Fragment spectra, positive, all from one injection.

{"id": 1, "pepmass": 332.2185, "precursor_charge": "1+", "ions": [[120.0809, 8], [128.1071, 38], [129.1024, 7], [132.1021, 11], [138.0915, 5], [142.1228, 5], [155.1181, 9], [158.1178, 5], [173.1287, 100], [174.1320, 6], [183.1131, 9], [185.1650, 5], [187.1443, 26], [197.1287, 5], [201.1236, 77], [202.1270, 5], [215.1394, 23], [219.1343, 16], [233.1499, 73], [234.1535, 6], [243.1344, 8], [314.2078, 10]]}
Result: Likely formula C15H29N3O5 ([M+H]+, ion C15H30N3O5+). tR 2.1 min.
Fragment ions: m/z 314.2078 C15H28N3O4+; m/z 243.1344 C11H19N2O4+; m/z 233.1499 C10H21N2O4+; m/z 219.1343 C9H19N2O4+; m/z 215.1394 C10H19N2O3+; m/z 201.1236 C9H17N2O3+; m/z 197.1287 C10H17N2O2+; m/z 187.1443 C9H19N2O2+; m/z 185.1650 C10H21N2O+; m/z 183.1131 C9H15N2O2+; m/z 173.1287 C8H17N2O2+; m/z 158.1178 C8H16NO2+; m/z 155.1181 C8H15N2O+; m/z 142.1228 C8H16NO+; m/z 138.0915 C8H12NO+; m/z 132.1021 C6H14NO2+; m/z 128.1071 C7H14NO+
Structure candidates for C15H29N3O5 [M+H]+, most likely first: Val-Thr-Ile, CCC(C)C(NC(=O)C(NC(=O)C(N)C(C)C)C(C)O)C(=O)O (8%); Val-Thr-Leu, CC(C)CC(NC(=O)C(NC(=O)C(N)C(C)C)C(C)O)C(=O)O (6%); other (86%)

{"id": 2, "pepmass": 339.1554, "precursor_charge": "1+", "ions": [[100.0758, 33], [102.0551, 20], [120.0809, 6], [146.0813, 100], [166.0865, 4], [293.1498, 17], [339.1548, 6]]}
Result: Likely formula C16H22N2O6 ([M+H]+, ion C16H23N2O6+). tR 2.1 min.
Fragment ions: m/z 339.1548 C16H23N2O6+ precursor; m/z 293.1498 C15H21N2O4+; m/z 166.0865 C9H12NO2+; m/z 146.0813 C6H12NO3+; m/z 102.0551 C4H8NO2+; m/z 100.0758 C5H10NO+

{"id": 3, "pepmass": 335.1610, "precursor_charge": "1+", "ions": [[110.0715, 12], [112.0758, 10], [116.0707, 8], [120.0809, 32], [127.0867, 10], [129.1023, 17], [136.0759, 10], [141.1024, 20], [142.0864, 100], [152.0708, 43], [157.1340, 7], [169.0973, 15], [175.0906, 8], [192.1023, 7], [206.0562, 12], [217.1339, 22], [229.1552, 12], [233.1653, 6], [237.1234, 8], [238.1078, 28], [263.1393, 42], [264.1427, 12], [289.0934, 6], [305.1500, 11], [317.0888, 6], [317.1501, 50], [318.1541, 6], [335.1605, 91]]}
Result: Likely formula C17H22N2O5 ([M+H]+, ion C17H23N2O5+). tR 2.1 min.
Fragment ions: m/z 335.1605 C17H23N2O5+ precursor; m/z 317.1501 C17H21N2O4+; m/z 305.1500 C16H21N2O4+; m/z 263.1393 C14H19N2O3+; m/z 238.1078 C12H16NO4+; m/z 237.1234 C12H17N2O3+; m/z 233.1653 C14H21N2O+; m/z 217.1339 C13H17N2O+; m/z 192.1023 C11H14NO2+; m/z 169.0973 C8H13N2O2+; m/z 157.1340 C8H17N2O+; m/z 152.0708 C8H10NO2+; m/z 142.0864 C7H12NO2+; m/z 141.1024 C7H13N2O+; m/z 127.0867 C6H11N2O+; m/z 116.0707 C5H10NO2+; m/z 112.0758 C6H10NO+

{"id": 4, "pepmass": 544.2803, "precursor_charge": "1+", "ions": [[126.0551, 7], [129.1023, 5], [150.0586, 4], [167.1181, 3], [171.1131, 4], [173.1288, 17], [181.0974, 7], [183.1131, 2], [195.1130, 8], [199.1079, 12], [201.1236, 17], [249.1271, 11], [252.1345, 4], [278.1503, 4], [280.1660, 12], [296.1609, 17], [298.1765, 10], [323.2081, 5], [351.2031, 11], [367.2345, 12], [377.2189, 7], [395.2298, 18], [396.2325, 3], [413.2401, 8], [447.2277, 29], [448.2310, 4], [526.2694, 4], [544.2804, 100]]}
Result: Likely formula C24H41N5O7S ([M+H]+, ion C24H42N5O7S+). tR 2.1 min.
Fragment ions: m/z 544.2804 C24H42N5O7S+ precursor; m/z 526.2694 C24H40N5O6S+; m/z 447.2277 C19H35N4O6S+; m/z 413.2401 C19H33N4O6+; m/z 395.2298 C19H31N4O5+; m/z 377.2189 C19H29N4O4+; m/z 367.2345 C18H31N4O4+; m/z 351.2031 C17H27N4O4+; m/z 323.2081 C16H27N4O3+; m/z 298.1765 C14H24N3O4+; m/z 296.1609 C14H22N3O4+; m/z 280.1660 C14H22N3O3+; m/z 278.1503 C14H20N3O3+; m/z 252.1345 C12H18N3O3+; m/z 201.1236 C9H17N2O3+; m/z 199.1079 C9H15N2O3+; m/z 195.1130 C10H15N2O2+; m/z 183.1131 C9H15N2O2+; m/z 181.0974 C9H13N2O2+; m/z 173.1288 C8H17N2O2+; m/z 171.1131 C8H15N2O2+; m/z 167.1181 C9H15N2O+; m/z 150.0586 C5H12NO2S+; m/z 126.0551 C6H8NO2+
Structure candidates for C24H41N5O7S [M+H]+, most likely first: CSCCC(NC(=O)C(NC(=O)C(NC(=O)C1CCCN1C(=O)C1CCCN1)C(C)O)C(C)C)C(=O)O (in silico) (17%); other (83%)

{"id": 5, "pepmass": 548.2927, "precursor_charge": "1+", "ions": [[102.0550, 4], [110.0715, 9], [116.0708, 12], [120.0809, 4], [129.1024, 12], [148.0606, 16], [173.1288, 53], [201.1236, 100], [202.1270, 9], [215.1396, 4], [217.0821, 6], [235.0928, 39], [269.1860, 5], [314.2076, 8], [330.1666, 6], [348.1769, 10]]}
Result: Likely formula C23H41N5O10 ([M+H]+, ion C23H42N5O10+). tR 2.1 min.
Fragment ions: m/z 348.1769 C14H26N3O7+; m/z 330.1666 C14H24N3O6+; m/z 314.2076 C15H28N3O4+; m/z 269.1860 C14H25N2O3+; m/z 235.0928 C8H15N2O6+; m/z 217.0821 C8H13N2O5+; m/z 215.1396 C10H19N2O3+; m/z 201.1236 C9H17N2O3+; m/z 173.1288 C8H17N2O2+; m/z 148.0606 C5H10NO4+; m/z 116.0708 C5H10NO2+; m/z 110.0715 C5H8N3+; m/z 102.0550 C4H8NO2+

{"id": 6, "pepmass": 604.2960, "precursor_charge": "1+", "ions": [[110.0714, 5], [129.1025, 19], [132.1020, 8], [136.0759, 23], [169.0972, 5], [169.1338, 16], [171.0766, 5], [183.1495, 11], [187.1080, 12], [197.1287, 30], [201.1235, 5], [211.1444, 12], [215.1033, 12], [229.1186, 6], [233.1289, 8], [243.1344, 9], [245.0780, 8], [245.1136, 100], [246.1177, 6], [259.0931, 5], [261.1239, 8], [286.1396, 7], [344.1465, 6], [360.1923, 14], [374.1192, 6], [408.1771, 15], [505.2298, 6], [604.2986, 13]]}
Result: Likely formula C29H41N5O9 ([M+H]+, ion C29H42N5O9+). tR 2.2 min.
Fragment ions: m/z 604.2986 C29H42N5O9+ precursor; m/z 505.2298 C24H33N4O8+; m/z 408.1771 C19H26N3O7+; m/z 374.1192 C14H20N3O9+; m/z 360.1923 C19H26N3O4+; m/z 344.1465 C14H22N3O7+; m/z 286.1396 C12H20N3O5+; m/z 261.1239 C14H17N2O3+; m/z 259.0931 C10H15N2O6+; m/z 245.1136 C10H17N2O5+; m/z 243.1344 C11H19N2O4+; m/z 233.1289 C13H17N2O2+; m/z 229.1186 C10H17N2O4+; m/z 215.1033 C9H15N2O4+; m/z 211.1444 C11H19N2O2+; m/z 201.1235 C9H17N2O3+; m/z 197.1287 C10H17N2O2+; m/z 187.1080 C8H15N2O3+; m/z 183.1495 C10H19N2O+; m/z 171.0766 C7H11N2O3+; m/z 169.1338 C9H17N2O+; m/z 169.0972 C8H13N2O2+; m/z 132.1020 C6H14NO2+; m/z 110.0714 C5H8N3+

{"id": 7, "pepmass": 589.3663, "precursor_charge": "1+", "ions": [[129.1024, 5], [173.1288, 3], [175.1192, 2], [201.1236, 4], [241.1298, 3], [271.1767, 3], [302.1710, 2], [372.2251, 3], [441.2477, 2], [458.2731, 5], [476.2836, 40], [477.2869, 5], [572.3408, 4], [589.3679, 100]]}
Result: Likely formula C25H48N8O8 ([M+H]+, ion C25H49N8O8+). tR 2.2 min.
Fragment ions: m/z 589.3679 C25H49N8O8+ precursor; m/z 572.3408 C25H46N7O8+; m/z 476.2836 C19H38N7O7+; m/z 458.2731 C19H36N7O6+; m/z 372.2251 C16H30N5O5+; m/z 302.1710 C13H24N3O5+; m/z 271.1767 C12H23N4O3+; m/z 241.1298 C10H17N4O3+; m/z 201.1236 C9H17N2O3+; m/z 175.1192 C6H15N4O2+; m/z 173.1288 C8H17N2O2+

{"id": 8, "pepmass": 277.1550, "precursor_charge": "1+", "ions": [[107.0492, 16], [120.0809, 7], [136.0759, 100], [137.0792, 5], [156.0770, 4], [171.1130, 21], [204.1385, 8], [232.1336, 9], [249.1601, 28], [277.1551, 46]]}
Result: Composition C15H21N2O3+; not identified further. tR 2.2 min.
Fragment ions: m/z 277.1551 C15H21N2O3+ precursor; m/z 249.1601 C14H21N2O2+; m/z 232.1336 C14H18NO2+; m/z 204.1385 C13H18NO+; m/z 171.1130 C8H15N2O2+; m/z 107.0492 C7H7O+

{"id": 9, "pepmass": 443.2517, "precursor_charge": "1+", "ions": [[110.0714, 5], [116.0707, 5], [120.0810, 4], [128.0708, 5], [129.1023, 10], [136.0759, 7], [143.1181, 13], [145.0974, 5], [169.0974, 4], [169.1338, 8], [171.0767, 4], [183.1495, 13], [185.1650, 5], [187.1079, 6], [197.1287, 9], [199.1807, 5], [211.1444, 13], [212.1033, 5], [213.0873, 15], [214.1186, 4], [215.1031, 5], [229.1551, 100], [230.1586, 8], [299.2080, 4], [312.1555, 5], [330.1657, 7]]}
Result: Likely formula C20H34N4O7 ([M+H]+, ion C20H35N4O7+). tR 2.2 min.
Fragment ions: m/z 330.1657 C14H24N3O6+; m/z 312.1555 C14H22N3O5+; m/z 299.2080 C14H27N4O3+; m/z 229.1551 C11H21N2O3+; m/z 215.1031 C9H15N2O4+; m/z 214.1186 C9H16N3O3+; m/z 213.0873 C9H13N2O4+; m/z 212.1033 C9H14N3O3+; m/z 211.1444 C11H19N2O2+; m/z 199.1807 C11H23N2O+; m/z 197.1287 C10H17N2O2+; m/z 187.1079 C8H15N2O3+; m/z 185.1650 C10H21N2O+; m/z 183.1495 C10H19N2O+; m/z 171.0767 C7H11N2O3+; m/z 169.1338 C9H17N2O+; m/z 169.0974 C8H13N2O2+; m/z 145.0974 C6H13N2O2+; m/z 143.1181 C7H15N2O+; m/z 128.0708 C6H10NO2+; m/z 116.0707 C5H10NO2+; m/z 110.0714 C5H8N3+

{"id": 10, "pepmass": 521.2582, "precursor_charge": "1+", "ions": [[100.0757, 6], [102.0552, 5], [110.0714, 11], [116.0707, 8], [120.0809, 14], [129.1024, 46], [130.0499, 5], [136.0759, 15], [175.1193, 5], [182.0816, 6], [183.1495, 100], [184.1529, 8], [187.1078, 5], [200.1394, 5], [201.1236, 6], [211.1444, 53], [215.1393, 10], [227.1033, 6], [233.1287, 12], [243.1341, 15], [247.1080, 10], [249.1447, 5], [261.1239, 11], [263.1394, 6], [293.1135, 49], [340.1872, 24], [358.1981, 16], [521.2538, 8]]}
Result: Likely formula C25H36N4O8 ([M+H]+, ion C25H37N4O8+). tR 2.2 min.
Fragment ions: m/z 358.1981 C16H28N3O6+; m/z 340.1872 C16H26N3O5+; m/z 293.1135 C14H17N2O5+; m/z 263.1394 C14H19N2O3+; m/z 261.1239 C14H17N2O3+; m/z 249.1447 C10H21N2O5+; m/z 247.1080 C13H15N2O3+; m/z 243.1341 C11H19N2O4+; m/z 233.1287 C13H17N2O2+; m/z 227.1033 C10H15N2O4+; m/z 215.1393 C10H19N2O3+; m/z 211.1444 C11H19N2O2+; m/z 201.1236 C9H17N2O3+; m/z 200.1394 C9H18N3O2+; m/z 187.1078 C8H15N2O3+; m/z 183.1495 C10H19N2O+; m/z 182.0816 C9H12NO3+; m/z 175.1193 C6H15N4O2+; m/z 130.0499 C5H8NO3+; m/z 116.0707 C5H10NO2+; m/z 110.0714 C5H8N3+; m/z 102.0552 C4H8NO2+; m/z 100.0757 C5H10NO+

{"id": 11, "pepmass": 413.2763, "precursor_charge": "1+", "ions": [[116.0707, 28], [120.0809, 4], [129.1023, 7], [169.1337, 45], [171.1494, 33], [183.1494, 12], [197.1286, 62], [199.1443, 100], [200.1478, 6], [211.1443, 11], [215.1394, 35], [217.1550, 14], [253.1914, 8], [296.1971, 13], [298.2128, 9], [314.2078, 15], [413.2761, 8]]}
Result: Likely formula C20H36N4O5 ([M+H]+, ion C20H37N4O5+). tR 2.3 min.
Fragment ions: m/z 413.2761 C20H37N4O5+ precursor; m/z 314.2078 C15H28N3O4+; m/z 298.2128 C15H28N3O3+; m/z 296.1971 C15H26N3O3+; m/z 253.1914 C14H25N2O2+; m/z 217.1550 C10H21N2O3+; m/z 215.1394 C10H19N2O3+; m/z 211.1443 C11H19N2O2+; m/z 199.1443 C10H19N2O2+; m/z 197.1286 C10H17N2O2+; m/z 183.1494 C10H19N2O+; m/z 171.1494 C9H19N2O+; m/z 169.1337 C9H17N2O+; m/z 116.0707 C5H10NO2+
Structure candidates for C20H36N4O5 [M+H]+, most likely first: CC(C)C(N)C(=O)NC(C(=O)NC(C(=O)N1CCCC1C(=O)O)C(C)C)C(C)C (in silico) (10%); other (90%)

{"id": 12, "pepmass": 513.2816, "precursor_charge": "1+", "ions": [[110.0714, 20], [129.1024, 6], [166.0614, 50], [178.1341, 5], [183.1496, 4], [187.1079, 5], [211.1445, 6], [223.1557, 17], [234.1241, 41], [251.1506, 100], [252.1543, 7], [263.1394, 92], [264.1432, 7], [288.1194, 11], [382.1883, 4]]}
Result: Likely formula C26H36N6O5 ([M+H]+, ion C26H37N6O5+). tR 2.3 min.
Fragment ions: m/z 382.1883 C20H24N5O3+; m/z 263.1394 C14H19N2O3+; m/z 251.1506 C12H19N4O2+; m/z 234.1241 C12H16N3O2+; m/z 223.1557 C11H19N4O+; m/z 211.1445 C11H19N2O2+; m/z 187.1079 C8H15N2O3+; m/z 183.1496 C10H19N2O+; m/z 178.1341 C10H16N3+; m/z 166.0614 C7H8N3O2+; m/z 110.0714 C5H8N3+
Structure candidates for C26H36N6O5 [M+H]+, most likely first: Angiotensin I/II (5-8), CCC(C)C(N)C(=O)NC(Cc1cnc[nH]1)C(=O)N1CCCC1C(=O)NC(Cc1ccccc1)C(=O)O (11%); CC(C)CC(N)C(=O)NC(Cc1cnc[nH]1)C(=O)N1CCCC1C(=O)NC(Cc1ccccc1)C(=O)O (in silico) (3%); other (86%)

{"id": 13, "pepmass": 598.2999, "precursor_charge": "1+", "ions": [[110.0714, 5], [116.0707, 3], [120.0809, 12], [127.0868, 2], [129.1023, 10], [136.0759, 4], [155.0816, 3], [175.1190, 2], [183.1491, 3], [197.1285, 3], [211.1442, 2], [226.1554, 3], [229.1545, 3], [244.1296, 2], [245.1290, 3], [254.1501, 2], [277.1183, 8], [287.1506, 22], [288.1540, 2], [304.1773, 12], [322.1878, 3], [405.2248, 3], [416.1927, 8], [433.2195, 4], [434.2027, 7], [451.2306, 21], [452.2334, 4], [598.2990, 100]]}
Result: Likely formula C29H39N7O7 ([M+H]+, ion C29H40N7O7+). tR 2.3 min.
Fragment ions: m/z 598.2990 C29H40N7O7+ precursor; m/z 451.2306 C20H31N6O6+; m/z 434.2027 C20H28N5O6+; m/z 433.2195 C20H29N6O5+; m/z 416.1927 C20H26N5O5+; m/z 405.2248 C19H29N6O4+; m/z 322.1878 C15H24N5O3+; m/z 304.1773 C15H22N5O2+; m/z 287.1506 C15H19N4O2+; m/z 277.1183 C14H17N2O4+; m/z 254.1501 C12H20N3O3+; m/z 245.1290 C14H17N2O2+; m/z 244.1296 C10H18N3O4+; m/z 229.1545 C11H21N2O3+; m/z 226.1554 C11H20N3O2+; m/z 211.1442 C11H19N2O2+; m/z 197.1285 C10H17N2O2+; m/z 183.1491 C10H19N2O+; m/z 175.1190 C6H15N4O2+; m/z 155.0816 C7H11N2O2+; m/z 127.0868 C6H11N2O+; m/z 116.0707 C5H10NO2+; m/z 110.0714 C5H8N3+
Structure candidates for C29H39N7O7 [M+H]+, most likely first: N=C(N)NCCCC(NC(=O)C(N)Cc1ccccc1)C(=O)NC(CCC(=O)O)C(=O)NC(Cc1ccccc1)C(=O)O (in silico) (17%); other (83%)

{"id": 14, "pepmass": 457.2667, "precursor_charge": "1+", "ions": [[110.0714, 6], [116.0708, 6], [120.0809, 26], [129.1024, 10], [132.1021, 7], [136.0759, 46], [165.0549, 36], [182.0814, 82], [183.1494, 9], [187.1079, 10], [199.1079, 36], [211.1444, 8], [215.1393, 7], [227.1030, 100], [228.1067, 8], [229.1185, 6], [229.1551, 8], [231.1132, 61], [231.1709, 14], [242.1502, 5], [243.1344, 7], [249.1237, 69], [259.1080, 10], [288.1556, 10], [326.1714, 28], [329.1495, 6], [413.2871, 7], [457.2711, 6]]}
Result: Likely formula C21H36N4O7 ([M+H]+, ion C21H37N4O7+). tR 2.3 min.
Fragment ions: m/z 457.2711 C21H37N4O7+ precursor; m/z 329.1495 C18H21N2O4+; m/z 326.1714 C15H24N3O5+; m/z 288.1556 C12H22N3O5+; m/z 249.1237 C13H17N2O3+; m/z 243.1344 C11H19N2O4+; m/z 242.1502 C11H20N3O3+; m/z 231.1709 C11H23N2O3+; m/z 231.1132 C13H15N2O2+; m/z 229.1551 C11H21N2O3+; m/z 229.1185 C10H17N2O4+; m/z 227.1030 C10H15N2O4+; m/z 215.1393 C10H19N2O3+; m/z 211.1444 C11H19N2O2+; m/z 199.1079 C9H15N2O3+; m/z 187.1079 C8H15N2O3+; m/z 183.1494 C10H19N2O+; m/z 182.0814 C9H12NO3+; m/z 165.0549 C9H9O3+; m/z 132.1021 C6H14NO2+; m/z 116.0708 C5H10NO2+; m/z 110.0714 C5H8N3+

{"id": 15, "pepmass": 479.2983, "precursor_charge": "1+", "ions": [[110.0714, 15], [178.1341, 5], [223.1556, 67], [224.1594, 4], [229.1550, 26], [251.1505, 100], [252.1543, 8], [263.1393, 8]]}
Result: Composition C23H39N6O5+; not identified further. tR 2.3 min.
Fragment ions: m/z 263.1393 C14H19N2O3+; m/z 251.1505 C12H19N4O2+; m/z 229.1550 C11H21N2O3+; m/z 223.1556 C11H19N4O+; m/z 178.1341 C10H16N3+; m/z 110.0714 C5H8N3+

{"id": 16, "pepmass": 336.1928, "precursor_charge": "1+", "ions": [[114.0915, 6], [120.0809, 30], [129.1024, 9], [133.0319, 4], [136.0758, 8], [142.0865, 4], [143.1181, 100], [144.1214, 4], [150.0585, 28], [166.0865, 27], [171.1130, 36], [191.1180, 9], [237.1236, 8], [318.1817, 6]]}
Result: Likely formula C17H25N3O4 ([M+H]+, ion C17H26N3O4+). tR 2.3 min.
Fragment ions: m/z 318.1817 C17H24N3O3+; m/z 237.1236 C12H17N2O3+; m/z 191.1180 C11H15N2O+; m/z 171.1130 C8H15N2O2+; m/z 166.0865 C9H12NO2+; m/z 143.1181 C7H15N2O+; m/z 142.0865 C7H12NO2+; m/z 114.0915 C6H12NO+
Structure candidates for C17H25N3O4 [M+H]+, most likely first: Gly-Leu-Phe, CC(C)CC(NC(=O)CN)C(=O)NC(Cc1ccccc1)C(=O)O (10%); Leu-Gly-Phe, CC(C)CC(N)C(=O)NCC(=O)NC(Cc1ccccc1)C(=O)O (5%); Val-Ala-Phe, CC(NC(=O)C(N)C(C)C)C(=O)NC(Cc1ccccc1)C(=O)O (4%); other (81%)

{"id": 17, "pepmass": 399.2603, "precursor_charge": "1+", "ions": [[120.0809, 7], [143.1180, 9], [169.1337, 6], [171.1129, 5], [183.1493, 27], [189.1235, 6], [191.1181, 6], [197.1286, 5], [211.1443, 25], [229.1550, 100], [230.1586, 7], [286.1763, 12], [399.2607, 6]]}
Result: Likely formula C19H34N4O5 ([M+H]+, ion C19H35N4O5+). tR 2.3 min.
Fragment ions: m/z 399.2607 C19H35N4O5+ precursor; m/z 286.1763 C13H24N3O4+; m/z 229.1550 C11H21N2O3+; m/z 211.1443 C11H19N2O2+; m/z 197.1286 C10H17N2O2+; m/z 191.1181 C11H15N2O+; m/z 189.1235 C8H17N2O3+; m/z 183.1493 C10H19N2O+; m/z 171.1129 C8H15N2O2+; m/z 169.1337 C9H17N2O+; m/z 143.1180 C7H15N2O+

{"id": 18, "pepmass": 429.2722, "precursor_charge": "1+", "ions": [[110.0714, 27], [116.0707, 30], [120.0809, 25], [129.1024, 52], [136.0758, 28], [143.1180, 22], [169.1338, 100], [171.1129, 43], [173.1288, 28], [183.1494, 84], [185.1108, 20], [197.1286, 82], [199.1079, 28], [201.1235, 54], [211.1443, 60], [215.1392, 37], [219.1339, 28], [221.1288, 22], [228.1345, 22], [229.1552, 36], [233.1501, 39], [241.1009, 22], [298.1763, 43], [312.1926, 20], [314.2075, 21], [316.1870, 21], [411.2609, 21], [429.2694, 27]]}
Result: Composition C20H37N4O6+; not identified further. tR 2.3 min.
Fragment ions: m/z 429.2694 C20H37N4O6+ precursor; m/z 411.2609 C20H35N4O5+; m/z 316.1870 C14H26N3O5+; m/z 314.2075 C15H28N3O4+; m/z 312.1926 C15H26N3O4+; m/z 298.1763 C14H24N3O4+; m/z 233.1501 C10H21N2O4+; m/z 229.1552 C11H21N2O3+; m/z 228.1345 C10H18N3O3+; m/z 221.1288 C12H17N2O2+; m/z 219.1339 C9H19N2O4+; m/z 215.1392 C10H19N2O3+; m/z 211.1443 C11H19N2O2+; m/z 201.1235 C9H17N2O3+; m/z 199.1079 C9H15N2O3+; m/z 197.1286 C10H17N2O2+; m/z 183.1494 C10H19N2O+; m/z 173.1288 C8H17N2O2+; m/z 171.1129 C8H15N2O2+; m/z 169.1338 C9H17N2O+; m/z 143.1180 C7H15N2O+; m/z 116.0707 C5H10NO2+; m/z 110.0714 C5H8N3+

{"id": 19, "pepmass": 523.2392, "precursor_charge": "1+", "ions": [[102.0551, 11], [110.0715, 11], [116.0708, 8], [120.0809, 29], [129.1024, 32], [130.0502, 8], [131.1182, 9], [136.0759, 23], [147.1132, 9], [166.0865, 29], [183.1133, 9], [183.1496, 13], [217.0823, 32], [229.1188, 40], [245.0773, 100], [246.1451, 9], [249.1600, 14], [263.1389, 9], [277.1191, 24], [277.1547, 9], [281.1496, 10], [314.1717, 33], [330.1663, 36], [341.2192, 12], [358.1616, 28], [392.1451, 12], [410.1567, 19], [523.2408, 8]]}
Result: Likely formula C24H34N4O9 ([M+H]+, ion C24H35N4O9+). tR 2.4 min.
Fragment ions: m/z 523.2408 C24H35N4O9+ precursor; m/z 410.1567 C18H24N3O8+; m/z 392.1451 C18H22N3O7+; m/z 358.1616 C15H24N3O7+; m/z 341.2192 C16H29N4O4+; m/z 330.1663 C14H24N3O6+; m/z 314.1717 C14H24N3O5+; m/z 281.1496 C14H21N2O4+; m/z 277.1547 C15H21N2O3+; m/z 277.1191 C14H17N2O4+; m/z 263.1389 C14H19N2O3+; m/z 249.1600 C14H21N2O2+; m/z 246.1451 C10H20N3O4+; m/z 245.0773 C9H13N2O6+; m/z 229.1188 C10H17N2O4+; m/z 217.0823 C8H13N2O5+; m/z 183.1496 C10H19N2O+; m/z 183.1133 C9H15N2O2+; m/z 166.0865 C9H12NO2+; m/z 147.1132 C6H15N2O2+; m/z 131.1182 C6H15N2O+; m/z 130.0502 C5H8NO3+; m/z 116.0708 C5H10NO2+; m/z 110.0715 C5H8N3+; m/z 102.0551 C4H8NO2+

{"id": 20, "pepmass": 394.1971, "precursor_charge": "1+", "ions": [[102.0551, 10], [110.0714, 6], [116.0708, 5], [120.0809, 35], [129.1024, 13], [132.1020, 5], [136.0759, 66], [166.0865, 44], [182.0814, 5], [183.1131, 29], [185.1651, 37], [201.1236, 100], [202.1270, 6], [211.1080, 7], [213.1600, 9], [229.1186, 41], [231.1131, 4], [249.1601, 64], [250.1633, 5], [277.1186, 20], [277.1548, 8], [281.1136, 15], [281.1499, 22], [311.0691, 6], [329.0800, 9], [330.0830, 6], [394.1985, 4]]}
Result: Likely formula C19H27N3O6 ([M+H]+, ion C19H28N3O6+). tR 2.4 min.
Fragment ions: m/z 394.1985 C19H28N3O6+ precursor; m/z 281.1499 C14H21N2O4+; m/z 281.1136 C13H17N2O5+; m/z 277.1548 C15H21N2O3+; m/z 277.1186 C14H17N2O4+; m/z 249.1601 C14H21N2O2+; m/z 231.1131 C13H15N2O2+; m/z 229.1186 C10H17N2O4+; m/z 213.1600 C11H21N2O2+; m/z 211.1080 C10H15N2O3+; m/z 201.1236 C9H17N2O3+; m/z 185.1651 C10H21N2O+; m/z 183.1131 C9H15N2O2+; m/z 182.0814 C9H12NO3+; m/z 166.0865 C9H12NO2+; m/z 132.1020 C6H14NO2+; m/z 116.0708 C5H10NO2+; m/z 110.0714 C5H8N3+; m/z 102.0551 C4H8NO2+

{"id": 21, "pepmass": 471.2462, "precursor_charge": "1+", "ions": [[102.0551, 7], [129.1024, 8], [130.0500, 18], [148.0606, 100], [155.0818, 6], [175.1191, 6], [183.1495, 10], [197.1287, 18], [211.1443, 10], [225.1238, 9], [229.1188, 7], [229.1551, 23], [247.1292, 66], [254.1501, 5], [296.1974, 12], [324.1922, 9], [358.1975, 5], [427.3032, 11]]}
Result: Likely formula C21H34N4O8 ([M+H]+, ion C21H35N4O8+). tR 2.4 min.
Fragment ions: m/z 358.1975 C16H28N3O6+; m/z 324.1922 C16H26N3O4+; m/z 296.1974 C15H26N3O3+; m/z 254.1501 C12H20N3O3+; m/z 247.1292 C10H19N2O5+; m/z 229.1551 C11H21N2O3+; m/z 229.1188 C10H17N2O4+; m/z 225.1238 C11H17N2O3+; m/z 211.1443 C11H19N2O2+; m/z 197.1287 C10H17N2O2+; m/z 183.1495 C10H19N2O+; m/z 175.1191 C6H15N4O2+; m/z 155.0818 C7H11N2O2+; m/z 148.0606 C5H10NO4+; m/z 130.0500 C5H8NO3+; m/z 102.0551 C4H8NO2+

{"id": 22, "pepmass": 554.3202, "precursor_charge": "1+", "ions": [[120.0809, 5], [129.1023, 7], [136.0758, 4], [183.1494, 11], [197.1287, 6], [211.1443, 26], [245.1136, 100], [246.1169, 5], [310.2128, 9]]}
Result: Likely formula C26H43N5O8 ([M+H]+, ion C26H44N5O8+). tR 2.4 min.
Fragment ions: m/z 310.2128 C16H28N3O3+; m/z 245.1136 C10H17N2O5+; m/z 211.1443 C11H19N2O2+; m/z 197.1287 C10H17N2O2+; m/z 183.1494 C10H19N2O+
Structure candidates for C26H43N5O8 [M+H]+, most likely first: CC(C)CC(N)C(=O)N1CCCC1C(=O)NC(C(=O)N1CCCC1C(=O)NC(CCC(=O)O)C(=O)O)C(C)C (in silico) (9%); CCC(C)C(N)C(=O)N1CCCC1C(=O)NC(C(=O)N1CCCC1C(=O)NC(CCC(=O)O)C(=O)O)C(C)C (in silico) (3%); other (88%)

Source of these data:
Species: Pseudomonas sp. GM80
MS platform: Q Exactive
Study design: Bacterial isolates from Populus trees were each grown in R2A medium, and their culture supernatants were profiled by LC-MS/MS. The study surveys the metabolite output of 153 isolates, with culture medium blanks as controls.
Medium: R2A
Extract: methanol-water (1:1)
Method: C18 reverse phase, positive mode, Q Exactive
Material: culture supernatant
Strain: Pseudomonas sp. GM80
Dataset: Populus trees 153 microbial isolates
